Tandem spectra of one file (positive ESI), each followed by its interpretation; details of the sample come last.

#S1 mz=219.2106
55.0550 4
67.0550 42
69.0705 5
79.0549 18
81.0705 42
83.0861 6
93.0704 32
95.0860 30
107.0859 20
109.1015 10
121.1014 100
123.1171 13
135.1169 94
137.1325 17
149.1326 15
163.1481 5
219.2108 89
The ion is C16H27+. Confidence 1.00. Retention time: 5.8 min.
Peaks: 219.2108 = C16H27+ (precursor) | 163.1481 = C12H19+ loss of C4H8 | 149.1326 = C11H17+ loss of C5H10 | 137.1325 = C10H17+ loss of C6H10 | 135.1169 = C10H15+ loss of C6H12 | 123.1171 = C9H15+ loss of C7H12 | 121.1014 = C9H13+ loss of C7H14 | 109.1015 = C8H13+ loss of C8H14 | 107.0859 = C8H11+ loss of C8H16 | 95.0860 = C7H11+ loss of C9H16 | 93.0704 = C7H9+ loss of C9H18 | 83.0861 = C6H11+ loss of C10H16 | 81.0705 = C6H9+ loss of C10H18 | 79.0549 = C6H7+ loss of C10H20 | 69.0705 = C5H9+ loss of C11H18 | 67.0550 = C5H7+ loss of C11H20 | 55.0550 = C4H7+ loss of C12H20

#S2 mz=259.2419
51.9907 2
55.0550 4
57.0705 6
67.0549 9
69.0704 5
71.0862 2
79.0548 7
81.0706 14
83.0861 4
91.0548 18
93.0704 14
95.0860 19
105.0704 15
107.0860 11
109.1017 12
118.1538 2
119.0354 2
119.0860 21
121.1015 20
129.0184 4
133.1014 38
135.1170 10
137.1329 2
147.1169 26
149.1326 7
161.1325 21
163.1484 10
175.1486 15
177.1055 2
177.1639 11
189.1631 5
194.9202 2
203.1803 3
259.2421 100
The ion is C19H31+. Confidence 0.95. Retention time: 6.0 min.
Peaks: 259.2421 = C19H31+ (precursor) | 203.1803 = C15H23+ loss of C4H8 | 177.1639 = C13H21+ loss of C6H10 | 175.1486 = C13H19+ loss of C6H12 | 163.1484 = C12H19+ loss of C7H12 | 161.1325 = C12H17+ loss of C7H14 | 149.1326 = C11H17+ loss of C8H14 | 147.1169 = C11H15+ loss of C8H16 | 137.1329 = C10H17+ loss of C9H14 | 135.1170 = C10H15+ loss of C9H16 | 133.1014 = C10H13+ loss of C9H18 | 121.1015 = C9H13+ loss of C10H18 | 119.0860 = C9H11+ loss of C10H20 | 109.1017 = C8H13+ loss of C11H18 | 107.0860 = C8H11+ loss of C11H20 | 105.0704 = C8H9+ loss of C11H22 | 95.0860 = C7H11+ loss of C12H20 | 93.0704 = C7H9+ loss of C12H22 | 91.0548 = C7H7+ loss of C12H24 | 83.0861 = C6H11+ loss of C13H20 | 81.0706 = C6H9+ loss of C13H22 | 79.0548 = C6H7+ loss of C13H24 | 71.0862 = C5H11+ loss of C14H20 | 69.0704 = C5H9+ loss of C14H22 | 67.0549 = C5H7+ loss of C14H24 | 57.0705 = C4H9+ | 55.0550 = C4H7+

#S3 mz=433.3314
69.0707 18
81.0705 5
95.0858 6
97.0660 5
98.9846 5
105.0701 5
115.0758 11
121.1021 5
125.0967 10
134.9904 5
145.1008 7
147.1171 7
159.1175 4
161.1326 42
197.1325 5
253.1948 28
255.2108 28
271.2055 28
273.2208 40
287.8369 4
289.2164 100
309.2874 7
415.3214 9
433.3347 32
Likely formula C27H44O4 ([M+H]+, ion C27H45O4+). Confidence 0.91. Retention time: 5.8 min.
Peaks: 433.3347 = C27H45O4+ (precursor) | 415.3214 = C27H43O3+ loss of H2O | 289.2164 = C19H29O2+ loss of C8H16O2 | 271.2055 = C19H27O+ loss of C8H18O3 | 255.2108 = C19H27+ loss of C8H18O4 | 197.1325 = C15H17+ | 161.1326 = C12H17+ | 159.1175 = C12H15+ | 147.1171 = C11H15+ | 145.1008 = C11H13+ | 125.0967 = C8H13O+ | 121.1021 = C9H13+ | 115.0758 = C6H11O2+ | 105.0701 = C8H9+ | 95.0858 = C7H11+ | 81.0705 = C6H9+ | 69.0707 = C5H9+

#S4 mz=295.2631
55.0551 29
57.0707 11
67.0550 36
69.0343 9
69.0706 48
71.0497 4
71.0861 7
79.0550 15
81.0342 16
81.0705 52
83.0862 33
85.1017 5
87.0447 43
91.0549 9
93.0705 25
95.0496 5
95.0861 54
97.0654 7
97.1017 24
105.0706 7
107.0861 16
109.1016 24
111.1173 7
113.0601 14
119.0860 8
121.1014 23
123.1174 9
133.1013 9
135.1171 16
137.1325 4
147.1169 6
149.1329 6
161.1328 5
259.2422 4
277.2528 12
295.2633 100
The ion is C19H35O2+. Confidence 0.99. Retention time: 5.9 min.
Peaks: 295.2633 = C19H35O2+ (precursor) | 277.2528 = C19H33O+ loss of H2O | 259.2422 = C19H31+ loss of 2 H2O | 161.1328 = C12H17+ loss of C7H18O2 | 149.1329 = C11H17+ loss of C8H18O2 | 147.1169 = C11H15+ loss of C8H20O2 | 137.1325 = C10H17+ loss of C9H18O2 | 135.1171 = C10H15+ loss of C9H20O2 | 133.1013 = C10H13+ loss of C9H22O2 | 123.1174 = C9H15+ loss of C10H20O2 | 121.1014 = C9H13+ loss of C10H22O2 | 119.0860 = C9H11+ loss of C10H24O2 | 113.0601 = C6H9O2+ loss of C13H26 | 111.1173 = C8H15+ loss of C11H20O2 | 109.1016 = C8H13+ loss of C11H22O2 | 107.0861 = C8H11+ loss of C11H24O2 | 105.0706 = C8H9+ loss of C11H26O2 | 97.1017 = C7H13+ loss of C12H22O2 | 97.0654 = C6H9O+ loss of C13H26O | 95.0861 = C7H11+ | 95.0496 = C6H7O+ | 93.0705 = C7H9+ | 91.0549 = C7H7+ | 87.0447 = C4H7O2+ | 85.1017 = C6H13+ | 83.0862 = C6H11+ | 81.0705 = C6H9+ | 81.0342 = C5H5O+ | 79.0550 = C6H7+ | 71.0861 = C5H11+ | 71.0497 = C4H7O+ | 69.0706 = C5H9+ | 69.0343 = C4H5O+ | 67.0550 = C5H7+ | 57.0707 = C4H9+ | 55.0551 = C4H7+

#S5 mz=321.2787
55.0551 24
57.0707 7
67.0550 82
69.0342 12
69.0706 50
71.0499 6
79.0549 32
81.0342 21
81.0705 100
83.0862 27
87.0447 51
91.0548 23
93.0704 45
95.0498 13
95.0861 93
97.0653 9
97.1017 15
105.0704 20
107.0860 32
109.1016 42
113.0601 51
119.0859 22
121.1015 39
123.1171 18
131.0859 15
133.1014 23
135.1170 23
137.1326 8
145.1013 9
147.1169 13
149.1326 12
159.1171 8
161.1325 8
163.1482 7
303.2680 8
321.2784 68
The ion is C21H37O2+. Confidence 1.00. Retention time: 6.0 min.
Peaks: 321.2784 = C21H37O2+ (precursor) | 303.2680 = C21H35O+ loss of H2O | 163.1482 = C12H19+ loss of C9H18O2 | 161.1325 = C12H17+ loss of C9H20O2 | 159.1171 = C12H15+ loss of C9H22O2 | 149.1326 = C11H17+ loss of C10H20O2 | 147.1169 = C11H15+ loss of C10H22O2 | 145.1013 = C11H13+ loss of C10H24O2 | 137.1326 = C10H17+ loss of C11H20O2 | 135.1170 = C10H15+ loss of C11H22O2 | 133.1014 = C10H13+ loss of C11H24O2 | 131.0859 = C10H11+ loss of C11H26O2 | 123.1171 = C9H15+ loss of C12H22O2 | 121.1015 = C9H13+ | 119.0859 = C9H11+ | 113.0601 = C6H9O2+ | 109.1016 = C8H13+ | 107.0860 = C8H11+ | 105.0704 = C8H9+ | 97.1017 = C7H13+ | 97.0653 = C6H9O+ | 95.0861 = C7H11+ | 95.0498 = C6H7O+ | 93.0704 = C7H9+ | 91.0548 = C7H7+ | 87.0447 = C4H7O2+ | 83.0862 = C6H11+ | 81.0705 = C6H9+ | 81.0342 = C5H5O+ | 79.0549 = C6H7+ | 71.0499 = C4H7O+ | 69.0706 = C5H9+ | 69.0342 = C4H5O+ | 67.0550 = C5H7+ | 57.0707 = C4H9+ | 55.0551 = C4H7+

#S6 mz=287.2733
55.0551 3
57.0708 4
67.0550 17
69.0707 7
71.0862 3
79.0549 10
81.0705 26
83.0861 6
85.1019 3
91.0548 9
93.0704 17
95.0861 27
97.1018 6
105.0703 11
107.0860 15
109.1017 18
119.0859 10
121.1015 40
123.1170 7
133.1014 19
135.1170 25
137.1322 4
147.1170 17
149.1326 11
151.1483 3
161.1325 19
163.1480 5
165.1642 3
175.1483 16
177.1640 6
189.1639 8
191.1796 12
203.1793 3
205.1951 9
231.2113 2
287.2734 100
The ion is C21H35+. Confidence 0.99. Retention time: 5.9 min.
Peaks: 287.2734 = C21H35+ (precursor) | 231.2113 = C17H27+ loss of C4H8 | 205.1951 = C15H25+ loss of C6H10 | 203.1793 = C15H23+ loss of C6H12 | 191.1796 = C14H23+ loss of C7H12 | 189.1639 = C14H21+ loss of C7H14 | 177.1640 = C13H21+ loss of C8H14 | 175.1483 = C13H19+ loss of C8H16 | 165.1642 = C12H21+ loss of C9H14 | 163.1480 = C12H19+ loss of C9H16 | 161.1325 = C12H17+ loss of C9H18 | 151.1483 = C11H19+ loss of C10H16 | 149.1326 = C11H17+ loss of C10H18 | 147.1170 = C11H15+ loss of C10H20 | 137.1322 = C10H17+ loss of C11H18 | 135.1170 = C10H15+ loss of C11H20 | 133.1014 = C10H13+ loss of C11H22 | 123.1170 = C9H15+ loss of C12H20 | 121.1015 = C9H13+ loss of C12H22 | 119.0859 = C9H11+ loss of C12H24 | 109.1017 = C8H13+ loss of C13H22 | 107.0860 = C8H11+ loss of C13H24 | 105.0703 = C8H9+ loss of C13H26 | 97.1018 = C7H13+ loss of C14H22 | 95.0861 = C7H11+ loss of C14H24 | 93.0704 = C7H9+ loss of C14H26 | 91.0548 = C7H7+ loss of C14H28 | 85.1019 = C6H13+ | 83.0861 = C6H11+ | 81.0705 = C6H9+ | 79.0549 = C6H7+ | 71.0862 = C5H11+ | 69.0707 = C5H9+ | 67.0550 = C5H7+ | 57.0708 = C4H9+ | 55.0551 = C4H7+

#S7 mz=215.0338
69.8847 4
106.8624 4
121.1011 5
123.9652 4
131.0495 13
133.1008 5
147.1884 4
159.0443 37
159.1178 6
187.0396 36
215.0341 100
Likely formula C12H6O4 ([M+H]+, ion C12H7O4+). Confidence 0.91. Retention time: 6.0 min.
Peaks: 215.0341 = C12H7O4+ (precursor) | 187.0396 = C11H7O3+ loss of CO | 159.0443 = C10H7O2+ loss of C2O2 | 131.0495 = C9H7O+ loss of C3O3
Structure candidates for C12H6O4 [M+H]+, most likely first: pyrano[3,2-h]chromene-2,9-dione, O=c1ccc2ccc3ccc(=O)oc3c2o1 (34%) | 7-oxofuro[3,2-g]chromene-2-carbaldehyde, O=Cc1cc2cc3ccc(=O)oc3cc2o1 (9%) | 4,7-dihydroxyacenaphthylene-1,2-dione, O=C1C(=O)c2cc(O)cc3cc(O)cc1c23 (8%) | 3-(5-oxofuran-2-ylidene)-1-benzofuran-2-one, O=C1C=CC(=C2C(=O)Oc3ccccc32)O1 (7%) | 3,7-dimethylidenefuro[2,3-f][1]benzofuran-2,6-dione, C=C1C(=O)Oc2cc3c(cc21)OC(=O)C3=C (4%) | not listed (38%)

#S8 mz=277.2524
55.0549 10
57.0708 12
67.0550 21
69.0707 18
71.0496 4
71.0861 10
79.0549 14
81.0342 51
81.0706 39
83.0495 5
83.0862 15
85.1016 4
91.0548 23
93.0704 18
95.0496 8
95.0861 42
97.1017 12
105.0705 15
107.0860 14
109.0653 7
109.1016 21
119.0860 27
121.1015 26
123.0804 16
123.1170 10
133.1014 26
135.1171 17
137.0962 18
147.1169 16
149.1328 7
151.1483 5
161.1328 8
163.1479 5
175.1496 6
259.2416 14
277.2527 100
The ion is C19H33O+. Confidence 0.99. Retention time: 5.9 min.
Peaks: 277.2527 = C19H33O+ (precursor) | 259.2416 = C19H31+ loss of H2O | 163.1479 = C12H19+ loss of C7H14O | 161.1328 = C12H17+ loss of C7H16O | 151.1483 = C11H19+ loss of C8H14O | 149.1328 = C11H17+ loss of C8H16O | 147.1169 = C11H15+ loss of C8H18O | 137.0962 = C9H13O+ loss of C10H20 | 135.1171 = C10H15+ loss of C9H18O | 133.1014 = C10H13+ loss of C9H20O | 123.1170 = C9H15+ loss of C10H18O | 123.0804 = C8H11O+ loss of C11H22 | 121.1015 = C9H13+ loss of C10H20O | 119.0860 = C9H11+ loss of C10H22O | 109.1016 = C8H13+ loss of C11H20O | 109.0653 = C7H9O+ loss of C12H24 | 107.0860 = C8H11+ loss of C11H22O | 105.0705 = C8H9+ loss of C11H24O | 97.1017 = C7H13+ loss of C12H20O | 95.0861 = C7H11+ loss of C12H22O | 95.0496 = C6H7O+ loss of C13H26 | 93.0704 = C7H9+ loss of C12H24O | 91.0548 = C7H7+ loss of C12H26O | 85.1016 = C6H13+ loss of C13H20O | 83.0862 = C6H11+ loss of C13H22O | 83.0495 = C5H7O+ loss of C14H26 | 81.0706 = C6H9+ loss of C13H24O | 81.0342 = C5H5O+ loss of C14H28 | 79.0549 = C6H7+ loss of C13H26O | 71.0861 = C5H11+ | 71.0496 = C4H7O+ | 69.0707 = C5H9+ | 67.0550 = C5H7+ | 57.0708 = C4H9+ | 55.0549 = C4H7+

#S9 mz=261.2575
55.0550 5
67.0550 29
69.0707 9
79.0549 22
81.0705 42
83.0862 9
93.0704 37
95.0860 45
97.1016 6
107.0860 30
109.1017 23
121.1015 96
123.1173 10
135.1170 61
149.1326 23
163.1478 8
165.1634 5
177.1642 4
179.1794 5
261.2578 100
The ion is C19H33+. Confidence 1.00. Retention time: 5.8 min.
Peaks: 261.2578 = C19H33+ (precursor) | 179.1794 = C13H23+ loss of C6H10 | 177.1642 = C13H21+ loss of C6H12 | 165.1634 = C12H21+ loss of C7H12 | 163.1478 = C12H19+ loss of C7H14 | 149.1326 = C11H17+ loss of C8H16 | 135.1170 = C10H15+ loss of C9H18 | 123.1173 = C9H15+ loss of C10H18 | 121.1015 = C9H13+ loss of C10H20 | 109.1017 = C8H13+ loss of C11H20 | 107.0860 = C8H11+ loss of C11H22 | 97.1016 = C7H13+ loss of C12H20 | 95.0860 = C7H11+ loss of C12H22 | 93.0704 = C7H9+ loss of C12H24 | 83.0862 = C6H11+ loss of C13H22 | 81.0705 = C6H9+ loss of C13H24 | 79.0549 = C6H7+ loss of C13H26 | 69.0707 = C5H9+ loss of C14H24 | 67.0550 = C5H7+ loss of C14H26 | 55.0550 = C4H7+

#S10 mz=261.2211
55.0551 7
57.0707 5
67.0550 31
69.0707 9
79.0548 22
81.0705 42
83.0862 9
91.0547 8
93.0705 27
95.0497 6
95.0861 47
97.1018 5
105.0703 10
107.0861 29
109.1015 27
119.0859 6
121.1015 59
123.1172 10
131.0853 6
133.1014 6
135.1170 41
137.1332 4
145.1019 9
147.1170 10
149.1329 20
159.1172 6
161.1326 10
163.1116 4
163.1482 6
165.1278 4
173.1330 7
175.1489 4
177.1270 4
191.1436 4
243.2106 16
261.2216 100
The ion is C18H29O+. Confidence 1.00. Retention time: 5.9 min.
Peaks: 261.2216 = C18H29O+ (precursor) | 243.2106 = C18H27+ loss of H2O | 191.1436 = C13H19O+ loss of C5H10 | 177.1270 = C12H17O+ loss of C6H12 | 175.1489 = C13H19+ loss of C5H10O | 173.1330 = C13H17+ loss of C5H12O | 165.1278 = C11H17O+ loss of C7H12 | 163.1482 = C12H19+ loss of C6H10O | 163.1116 = C11H15O+ loss of C7H14 | 161.1326 = C12H17+ loss of C6H12O | 159.1172 = C12H15+ loss of C6H14O | 149.1329 = C11H17+ loss of C7H12O | 147.1170 = C11H15+ loss of C7H14O | 145.1019 = C11H13+ loss of C7H16O | 137.1332 = C10H17+ loss of C8H12O | 135.1170 = C10H15+ loss of C8H14O | 133.1014 = C10H13+ loss of C8H16O | 131.0853 = C10H11+ loss of C8H18O | 123.1172 = C9H15+ loss of C9H14O | 121.1015 = C9H13+ loss of C9H16O | 119.0859 = C9H11+ loss of C9H18O | 109.1015 = C8H13+ loss of C10H16O | 107.0861 = C8H11+ loss of C10H18O | 105.0703 = C8H9+ loss of C10H20O | 97.1018 = C7H13+ loss of C11H16O | 95.0861 = C7H11+ loss of C11H18O | 95.0497 = C6H7O+ loss of C12H22 | 93.0705 = C7H9+ loss of C11H20O | 91.0547 = C7H7+ loss of C11H22O | 83.0862 = C6H11+ loss of C12H18O | 81.0705 = C6H9+ loss of C12H20O | 79.0548 = C6H7+ loss of C12H22O | 69.0707 = C5H9+ loss of C13H20O | 67.0550 = C5H7+ loss of C13H22O | 57.0707 = C4H9+ | 55.0551 = C4H7+

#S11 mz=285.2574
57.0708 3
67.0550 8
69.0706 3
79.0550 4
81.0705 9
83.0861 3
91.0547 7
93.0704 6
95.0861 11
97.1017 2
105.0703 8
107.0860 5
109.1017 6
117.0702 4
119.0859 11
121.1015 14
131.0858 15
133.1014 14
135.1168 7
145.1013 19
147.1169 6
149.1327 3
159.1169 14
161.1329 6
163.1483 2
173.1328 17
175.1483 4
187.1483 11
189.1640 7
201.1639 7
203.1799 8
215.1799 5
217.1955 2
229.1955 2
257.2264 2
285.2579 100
The ion is C21H33+. Confidence 1.00. Retention time: 6.0 min.
Peaks: 285.2579 = C21H33+ (precursor) | 257.2264 = C19H29+ loss of C2H4 | 229.1955 = C17H25+ loss of C4H8 | 217.1955 = C16H25+ loss of C5H8 | 215.1799 = C16H23+ loss of C5H10 | 203.1799 = C15H23+ loss of C6H10 | 201.1639 = C15H21+ loss of C6H12 | 189.1640 = C14H21+ loss of C7H12 | 187.1483 = C14H19+ loss of C7H14 | 175.1483 = C13H19+ loss of C8H14 | 173.1328 = C13H17+ loss of C8H16 | 163.1483 = C12H19+ loss of C9H14 | 161.1329 = C12H17+ loss of C9H16 | 159.1169 = C12H15+ loss of C9H18 | 149.1327 = C11H17+ loss of C10H16 | 147.1169 = C11H15+ loss of C10H18 | 145.1013 = C11H13+ loss of C10H20 | 135.1168 = C10H15+ loss of C11H18 | 133.1014 = C10H13+ loss of C11H20 | 131.0858 = C10H11+ loss of C11H22 | 121.1015 = C9H13+ loss of C12H20 | 119.0859 = C9H11+ loss of C12H22 | 117.0702 = C9H9+ loss of C12H24 | 109.1017 = C8H13+ loss of C13H20 | 107.0860 = C8H11+ loss of C13H22 | 105.0703 = C8H9+ loss of C13H24 | 97.1017 = C7H13+ loss of C14H20 | 95.0861 = C7H11+ loss of C14H22 | 93.0704 = C7H9+ loss of C14H24 | 91.0547 = C7H7+ loss of C14H26 | 83.0861 = C6H11+ | 81.0705 = C6H9+ | 79.0550 = C6H7+ | 69.0706 = C5H9+ | 67.0550 = C5H7+ | 57.0708 = C4H9+

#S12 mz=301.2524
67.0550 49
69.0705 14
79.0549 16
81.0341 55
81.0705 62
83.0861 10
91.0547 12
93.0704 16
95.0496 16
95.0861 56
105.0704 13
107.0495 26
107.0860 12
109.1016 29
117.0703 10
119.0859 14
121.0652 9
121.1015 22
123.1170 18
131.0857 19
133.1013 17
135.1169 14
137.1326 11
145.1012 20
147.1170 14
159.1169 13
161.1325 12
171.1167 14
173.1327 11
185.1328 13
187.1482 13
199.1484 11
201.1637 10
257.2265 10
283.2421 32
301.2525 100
The ion is C21H33O+. Confidence 0.99. Retention time: 5.8 min.
Peaks: 301.2525 = C21H33O+ (precursor) | 283.2421 = C21H31+ loss of H2O | 257.2265 = C19H29+ loss of C2H4O | 201.1637 = C15H21+ loss of C6H12O | 199.1484 = C15H19+ loss of C6H14O | 187.1482 = C14H19+ loss of C7H14O | 185.1328 = C14H17+ loss of C7H16O | 173.1327 = C13H17+ loss of C8H16O | 171.1167 = C13H15+ loss of C8H18O | 161.1325 = C12H17+ loss of C9H16O | 159.1169 = C12H15+ loss of C9H18O | 147.1170 = C11H15+ loss of C10H18O | 145.1012 = C11H13+ loss of C10H20O | 137.1326 = C10H17+ loss of C11H16O | 135.1169 = C10H15+ loss of C11H18O | 133.1013 = C10H13+ loss of C11H20O | 131.0857 = C10H11+ loss of C11H22O | 123.1170 = C9H15+ loss of C12H18O | 121.1015 = C9H13+ loss of C12H20O | 121.0652 = C8H9O+ loss of C13H24 | 119.0859 = C9H11+ loss of C12H22O | 117.0703 = C9H9+ loss of C12H24O | 109.1016 = C8H13+ loss of C13H20O | 107.0860 = C8H11+ loss of C13H22O | 107.0495 = C7H7O+ loss of C14H26 | 105.0704 = C8H9+ loss of C13H24O | 95.0861 = C7H11+ | 95.0496 = C6H7O+ | 93.0704 = C7H9+ | 91.0547 = C7H7+ | 83.0861 = C6H11+ | 81.0705 = C6H9+ | 81.0341 = C5H5O+ | 79.0549 = C6H7+ | 69.0705 = C5H9+ | 67.0550 = C5H7+
Structure candidates, most likely first: 2-[(1E,8Z,11Z)-heptadeca-1,8,11-trienyl]furan, CCCCCC=CCC=CCCCCCC=Cc1ccco1 as [M+H]+ (44%) | 1,4-Epoxy-16-hydroxyheneicos-1,3,12,14-tetraene, CCCCCC(O)C=CC=CCCCCCCCc1ccco1 as [M+H-H2O]+ (9%) | not listed (47%)

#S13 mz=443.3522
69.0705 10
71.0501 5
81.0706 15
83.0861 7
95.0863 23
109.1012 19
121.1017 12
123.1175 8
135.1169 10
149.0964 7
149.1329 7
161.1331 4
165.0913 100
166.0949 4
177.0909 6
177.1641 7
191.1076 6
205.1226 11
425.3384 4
The ion is C29H47O3+. Likely class: Prenol lipids. Confidence 1.00. Retention time: 5.9 min.
Peaks: 205.1226 = C13H17O2+ | 191.1076 = C12H15O2+ | 177.1641 = C13H21+ | 177.0909 = C11H13O2+ | 165.0913 = C10H13O2+ | 161.1331 = C12H17+ | 149.1329 = C11H17+ | 149.0964 = C10H13O+ | 135.1169 = C10H15+ | 123.1175 = C9H15+ | 121.1017 = C9H13+ | 109.1012 = C8H13+ | 95.0863 = C7H11+ | 83.0861 = C6H11+ | 81.0706 = C6H9+ | 71.0501 = C4H7O+ | 69.0705 = C5H9+
Structure candidates, most likely first: 13'-carboxy-alpha-tocopherol, Cc1c(C)c2c(c(C)c1O)CCC(C)(CCCC(C)CCCC(C)CCCC(C)C(=O)O)O2 as [M+H-H2O]+ (9%) | CC(C=O)=CCCC(C)CCCC(C)CCCC1(C)CCc2c(C)c(O)c(C)c(C)c2O1 as [M+H]+ (in silico) (3%) | not listed (88%)

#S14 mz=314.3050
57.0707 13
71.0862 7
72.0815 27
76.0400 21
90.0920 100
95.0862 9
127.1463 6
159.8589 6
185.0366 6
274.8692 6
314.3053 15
Likely formula C19H39NO2 ([M+H]+, ion C19H40NO2+). Confidence 0.96. Retention time: 6.0 min.
Peaks: 314.3053 = C19H40NO2+ (precursor) | 95.0862 = C7H11+ | 90.0920 = C4H12NO+ | 76.0400 = C2H6NO2+ | 72.0815 = C4H10N+ | 71.0862 = C5H11+ | 57.0707 = C4H9+
Structure candidates for C19H39NO2 [M+H]+, most likely first: N-(1-hydroxybutan-2-yl)pentadecanamide, CCCCCCCCCCCCCCC(=O)NC(CC)CO (13%) | not listed (87%)

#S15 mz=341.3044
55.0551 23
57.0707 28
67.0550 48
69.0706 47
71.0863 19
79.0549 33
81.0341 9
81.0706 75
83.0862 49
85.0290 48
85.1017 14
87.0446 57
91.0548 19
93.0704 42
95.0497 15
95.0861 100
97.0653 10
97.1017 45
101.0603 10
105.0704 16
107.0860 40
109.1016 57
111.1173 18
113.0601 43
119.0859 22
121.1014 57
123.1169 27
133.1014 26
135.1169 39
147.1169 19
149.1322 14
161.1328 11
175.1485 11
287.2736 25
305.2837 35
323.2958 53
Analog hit: FA 22:1 | [M+H]+ | delta +1.9793 | +O -CH2. That gives C21H40O3 ([M+H]+). The formula is firmer than the structure. Retention time: 5.9 min.
Peaks: 323.2958 = C21H39O2+ loss of H2O | 305.2837 = C21H37O+ loss of 2 H2O | 149.1322 = C11H17+ loss of C10H24O3 | 135.1169 = C10H15+ | 123.1169 = C9H15+ | 121.1014 = C9H13+ | 113.0601 = C6H9O2+ | 111.1173 = C8H15+ | 109.1016 = C8H13+ | 107.0860 = C8H11+ | 101.0603 = C5H9O2+ | 97.1017 = C7H13+ | 97.0653 = C6H9O+ | 95.0861 = C7H11+ | 95.0497 = C6H7O+ | 93.0704 = C7H9+ | 87.0446 = C4H7O2+ | 85.1017 = C6H13+ | 85.0290 = C4H5O2+ | 83.0862 = C6H11+ | 81.0706 = C6H9+ | 81.0341 = C5H5O+ | 79.0549 = C6H7+ | 71.0863 = C5H11+ | 69.0706 = C5H9+ | 67.0550 = C5H7+ | 57.0707 = C4H9+ | 55.0551 = C4H7+

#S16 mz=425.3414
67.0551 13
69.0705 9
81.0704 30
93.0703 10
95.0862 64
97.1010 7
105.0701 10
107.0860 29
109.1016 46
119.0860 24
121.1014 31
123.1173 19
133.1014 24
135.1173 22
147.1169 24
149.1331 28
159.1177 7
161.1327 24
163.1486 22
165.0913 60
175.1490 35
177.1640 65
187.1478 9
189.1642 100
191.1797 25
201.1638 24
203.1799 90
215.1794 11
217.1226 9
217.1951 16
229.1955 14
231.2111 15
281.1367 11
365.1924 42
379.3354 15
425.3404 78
The ion is C29H45O2+. Confidence 1.00. Retention time: 6.0 min.
Peaks: 425.3404 = C29H45O2+ (precursor) | 379.3354 = C28H43+ loss of CH2O2 | 231.2111 = C17H27+ loss of C12H18O2 | 229.1955 = C17H25+ loss of C12H20O2 | 217.1951 = C16H25+ | 217.1226 = C14H17O2+ | 215.1794 = C16H23+ | 203.1799 = C15H23+ | 201.1638 = C15H21+ | 191.1797 = C14H23+ | 189.1642 = C14H21+ | 187.1478 = C14H19+ | 177.1640 = C13H21+ | 175.1490 = C13H19+ | 165.0913 = C10H13O2+ | 163.1486 = C12H19+ | 161.1327 = C12H17+ | 159.1177 = C12H15+ | 149.1331 = C11H17+ | 147.1169 = C11H15+ | 135.1173 = C10H15+ | 133.1014 = C10H13+ | 123.1173 = C9H15+ | 121.1014 = C9H13+ | 119.0860 = C9H11+ | 109.1016 = C8H13+ | 107.0860 = C8H11+ | 105.0701 = C8H9+ | 97.1010 = C7H13+ | 95.0862 = C7H11+ | 93.0703 = C7H9+ | 81.0704 = C6H9+ | 69.0705 = C5H9+ | 67.0551 = C5H7+

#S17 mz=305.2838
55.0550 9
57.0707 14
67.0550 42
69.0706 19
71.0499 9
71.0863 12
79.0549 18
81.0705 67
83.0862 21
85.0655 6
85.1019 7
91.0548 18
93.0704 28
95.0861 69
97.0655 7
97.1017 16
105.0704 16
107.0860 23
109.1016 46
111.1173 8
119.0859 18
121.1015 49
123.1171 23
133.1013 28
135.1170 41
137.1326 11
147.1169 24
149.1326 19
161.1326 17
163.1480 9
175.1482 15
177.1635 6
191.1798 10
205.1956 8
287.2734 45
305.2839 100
The ion is C21H37O+. Confidence 1.00. Retention time: 5.9 min.
Peaks: 305.2839 = C21H37O+ (precursor) | 287.2734 = C21H35+ loss of H2O | 205.1956 = C15H25+ loss of C6H12O | 191.1798 = C14H23+ loss of C7H14O | 177.1635 = C13H21+ loss of C8H16O | 175.1482 = C13H19+ loss of C8H18O | 163.1480 = C12H19+ loss of C9H18O | 161.1326 = C12H17+ loss of C9H20O | 149.1326 = C11H17+ loss of C10H20O | 147.1169 = C11H15+ loss of C10H22O | 137.1326 = C10H17+ loss of C11H20O | 135.1170 = C10H15+ loss of C11H22O | 133.1013 = C10H13+ loss of C11H24O | 123.1171 = C9H15+ loss of C12H22O | 121.1015 = C9H13+ loss of C12H24O | 119.0859 = C9H11+ loss of C12H26O | 111.1173 = C8H15+ loss of C13H22O | 109.1016 = C8H13+ loss of C13H24O | 107.0860 = C8H11+ loss of C13H26O | 105.0704 = C8H9+ | 97.1017 = C7H13+ | 97.0655 = C6H9O+ | 95.0861 = C7H11+ | 93.0704 = C7H9+ | 91.0548 = C7H7+ | 85.1019 = C6H13+ | 85.0655 = C5H9O+ | 83.0862 = C6H11+ | 81.0705 = C6H9+ | 79.0549 = C6H7+ | 71.0863 = C5H11+ | 71.0499 = C4H7O+ | 69.0706 = C5H9+ | 67.0550 = C5H7+ | 57.0707 = C4H9+ | 55.0550 = C4H7+

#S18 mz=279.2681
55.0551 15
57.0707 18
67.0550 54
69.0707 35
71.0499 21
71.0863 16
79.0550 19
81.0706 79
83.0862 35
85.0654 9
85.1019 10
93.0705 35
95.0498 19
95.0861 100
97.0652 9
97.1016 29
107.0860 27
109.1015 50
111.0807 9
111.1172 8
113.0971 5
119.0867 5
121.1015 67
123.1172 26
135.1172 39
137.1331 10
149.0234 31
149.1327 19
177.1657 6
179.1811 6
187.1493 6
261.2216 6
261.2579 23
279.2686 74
The ion is C19H35O+. Confidence 1.00. Retention time: 5.8 min.
Peaks: 279.2686 = C19H35O+ (precursor) | 261.2579 = C19H33+ loss of H2O | 149.1327 = C11H17+ loss of C8H18O | 137.1331 = C10H17+ loss of C9H18O | 135.1172 = C10H15+ loss of C9H20O | 123.1172 = C9H15+ loss of C10H20O | 121.1015 = C9H13+ loss of C10H22O | 119.0867 = C9H11+ loss of C10H24O | 113.0971 = C7H13O+ loss of C12H22 | 111.1172 = C8H15+ loss of C11H20O | 111.0807 = C7H11O+ loss of C12H24 | 109.1015 = C8H13+ loss of C11H22O | 107.0860 = C8H11+ loss of C11H24O | 97.1016 = C7H13+ loss of C12H22O | 97.0652 = C6H9O+ loss of C13H26 | 95.0861 = C7H11+ loss of C12H24O | 95.0498 = C6H7O+ loss of C13H28 | 93.0705 = C7H9+ loss of C12H26O | 85.1019 = C6H13+ loss of C13H22O | 85.0654 = C5H9O+ loss of C14H26 | 83.0862 = C6H11+ loss of C13H24O | 81.0706 = C6H9+ loss of C13H26O | 79.0550 = C6H7+ | 71.0863 = C5H11+ | 71.0499 = C4H7O+ | 69.0707 = C5H9+ | 67.0550 = C5H7+ | 57.0707 = C4H9+ | 55.0551 = C4H7+

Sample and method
Sample origin: Homo sapiens
Acquired on: Q Exactive
Study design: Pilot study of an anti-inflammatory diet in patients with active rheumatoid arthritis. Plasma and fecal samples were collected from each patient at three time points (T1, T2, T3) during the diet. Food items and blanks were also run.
Run details: extract: methanol-water (1:1); clinical group: rheumatoid arthritis; time: visit T2; treatment: anti-inflammatory diet; material: feces; method: C18 reverse phase, ESI positive, Q Exactive
Dataset: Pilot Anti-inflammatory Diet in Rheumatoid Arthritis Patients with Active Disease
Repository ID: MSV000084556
